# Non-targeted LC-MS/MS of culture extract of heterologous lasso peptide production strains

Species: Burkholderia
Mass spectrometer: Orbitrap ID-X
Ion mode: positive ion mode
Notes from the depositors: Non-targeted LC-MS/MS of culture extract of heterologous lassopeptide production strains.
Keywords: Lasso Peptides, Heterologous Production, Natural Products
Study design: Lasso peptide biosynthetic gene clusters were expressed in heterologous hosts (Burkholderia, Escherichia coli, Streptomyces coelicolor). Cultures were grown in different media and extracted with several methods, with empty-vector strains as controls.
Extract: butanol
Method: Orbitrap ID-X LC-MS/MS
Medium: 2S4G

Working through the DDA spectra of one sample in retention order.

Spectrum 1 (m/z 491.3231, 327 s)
491.323	12	C26H43N4O5+ (precursor)
326.245	5	C17H32N3O3+
289.228	3
265.155	47	C14H21N2O3+
234.169	3
233.164	4
229.155	3
227.175	51	C12H23N2O2+
220.170	7	C14H22NO+
213.160	4	C11H21N2O2+
199.202	3
199.180	89	C11H23N2O+
192.174	11	C13H22N+
185.165	10	C10H21N2O+
183.149	7	C10H19N2O+
178.159	9	C12H20N+
177.102	3
173.092	4	C7H13N2O3+
166.086	16	C9H12NO2+
163.148	10	C12H19+
159.092	2
150.127	16	C10H16N+
137.023	4	C7H5O3+
136.112	3
132.066	3
130.065	2
129.102	3
127.086	5	C6H11N2O+
121.101	2
120.080	14	C8H10N+
116.070	5	C5H10NO2+
86.096	100	C5H12N+
84.080	14	C5H10N+
72.080	75	C4H10N+
70.065	28	C4H8N+
69.070	7	C5H9+
What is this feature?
Likely formula C26H42N4O5 ([M+H]+, ion C26H43N4O5+). Class: Polypeptides. Confidence 0.96.
Chance of each structure for C26H42N4O5 [M+H]+: CC(C)CC(N)C(=O)NC(CC(C)C)C(=O)NC(C(=O)NC(Cc1ccccc1)C(=O)O)C(C)C, p=13%; CCC(C)C(NC(=O)C(N)CC(C)C)C(=O)NC(C(=O)NC(Cc1ccccc1)C(=O)O)C(C)C (in silico), p=3%; not listed, p=84%

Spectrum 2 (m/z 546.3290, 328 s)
546.329	11	C28H44N5O6+ (precursor)
528.319	2
433.245	21	C22H33N4O5+
415.235	13	C22H31N4O4+
387.240	25	C21H31N4O3+
381.250	3
376.224	64	C20H30N3O4+
353.255	8	C18H33N4O3+
303.153	2
302.151	86	C16H20N3O3+
279.171	31	C15H23N2O3+
274.156	12	C15H20N3O2+
273.161	4	C16H21N2O2+
268.166	20	C13H22N3O3+
263.139	13	C14H19N2O3+
245.129	47	C14H17N2O2+
240.171	5	C12H22N3O2+
239.176	3
233.165	3
217.134	100	C13H17N2O+
215.140	17	C10H19N2O3+
211.144	9	C11H19N2O2+
205.097	7	C11H13N2O2+
191.118	4
188.071	5	C11H10NO2+
183.150	21	C10H19N2O+
171.113	4
169.134	3
159.092	5	C10H11N2+
155.082	41	C7H11N2O2+
143.118	3
127.087	62	C6H11N2O+
120.081	44	C8H10N+
86.096	27	C5H12N+
84.081	2
72.081	7	C4H10N+
Identity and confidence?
Likely formula C28H43N5O6 ([M+H]+, ion C28H44N5O6+). Confidence 0.94.

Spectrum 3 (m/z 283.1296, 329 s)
237.205	4
169.076	16	C11H9N2+
147.113	17	C6H15N2O2+
137.023	57	C7H5O3+
130.086	30	C6H12NO2+
129.102	12	C6H13N2O+
84.080	100	C5H10N+
Which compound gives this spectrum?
Ion formula C13H19N2O5+; adduct and structure open. Possibly formed in the source. Confidence 0.99.

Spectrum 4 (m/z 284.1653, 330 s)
284.165	39	C18H22NO2+ (precursor)
170.096	2
136.112	100	C9H14N+
131.049	23	C9H7O+
130.065	6	C9H8N+
121.065	3
107.049	38	C7H7O+
105.070	4
103.054	69	C8H7+
79.054	19	C6H7+
Annotation?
Ion formula C18H22NO2+; adduct and structure open. Confidence 1.00.

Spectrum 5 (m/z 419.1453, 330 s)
332.132	2
285.135	26
284.132	15
283.129	12	C13H19N2O5+
276.069	3
229.097	4	C13H13N2O2+
222.102	8
221.100	7
220.097	8	C12H14NO3+
184.076	4	C12H10NO+
149.117	3
148.116	6
147.113	16	C6H15N2O2+
139.028	10
138.026	16
137.023	29	C7H5O3+
131.089	3
130.105	3
130.086	8	C6H12NO2+
129.102	9	C6H13N2O+
86.087	4
85.084	31
84.080	100	C5H10N+
70.065	3
What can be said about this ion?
Likely formula C20H22N2O8 ([M+H]+, ion C20H23N2O8+). Confidence 0.98.
Chance of each structure for C20H22N2O8 [M+H]+: Azotochelin, O=C(NCCCCC(NC(=O)c1cccc(O)c1O)C(=O)O)c1cccc(O)c1O, p=49%; not listed, p=51%

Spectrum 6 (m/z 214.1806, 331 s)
214.181	14	C12H24NO2+ (precursor)
172.076	3
168.175	100	C11H22N+ (loss of CH2O2)
158.118	6	C8H16NO2+ (loss of C4H8)
144.081	34
143.073	2
130.065	6
126.128	15	C8H16N+ (loss of C4H8O2)
112.112	19	C7H14N+
100.112	15	C6H14N+
98.096	5	C6H12N+
95.085	3
88.039	23	C3H6NO2+
86.096	72	C5H12N+
85.101	36	C6H13+
84.081	7	C5H10N+
83.085	16	C6H11+
81.070	3
74.024	2
72.081	7	C4H10N+
71.085	3
70.065	7	C4H8N+
69.070	17	C5H9+
67.054	5	C5H7+
60.044	14	C2H6NO+
57.070	19	C4H9+
56.049	12	C3H6N+
55.054	55	C4H7+
What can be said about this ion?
Likely formula C12H23NO2 ([M+H]+, ion C12H24NO2+). Confidence 0.87.

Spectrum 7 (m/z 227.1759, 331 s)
227.176	2	C12H23N2O2+ (precursor)
199.181	2
182.155	3
181.134	2
154.159	10	C10H20N+ (loss of C2H3NO2)
153.139	3
136.112	2
114.091	8	C6H12NO+
114.055	8	C5H8NO2+
98.096	3
86.096	100	C5H12N+
86.060	27	C4H8NO+
72.044	6	C3H6NO+
70.065	4	C4H8N+
69.070	7	C5H9+
68.049	18	C4H6N+
Which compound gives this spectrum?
Ion formula C12H23N2O2+; adduct and structure open. Class: Carboxylic acids and derivatives. Confidence 0.99.

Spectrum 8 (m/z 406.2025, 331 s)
406.202	37	C25H28NO4+ (precursor)
242.154	100	C16H20NO+
165.055	8	C9H9O3+
147.044	12	C9H7O2+
123.044	19	C7H7O2+
119.049	13	C8H7O+
95.049	3
70.065	4
What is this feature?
C25H28NO4+ fits the precursor and fragments; [M+H]+ of C25H27NO4. Structure not assigned.
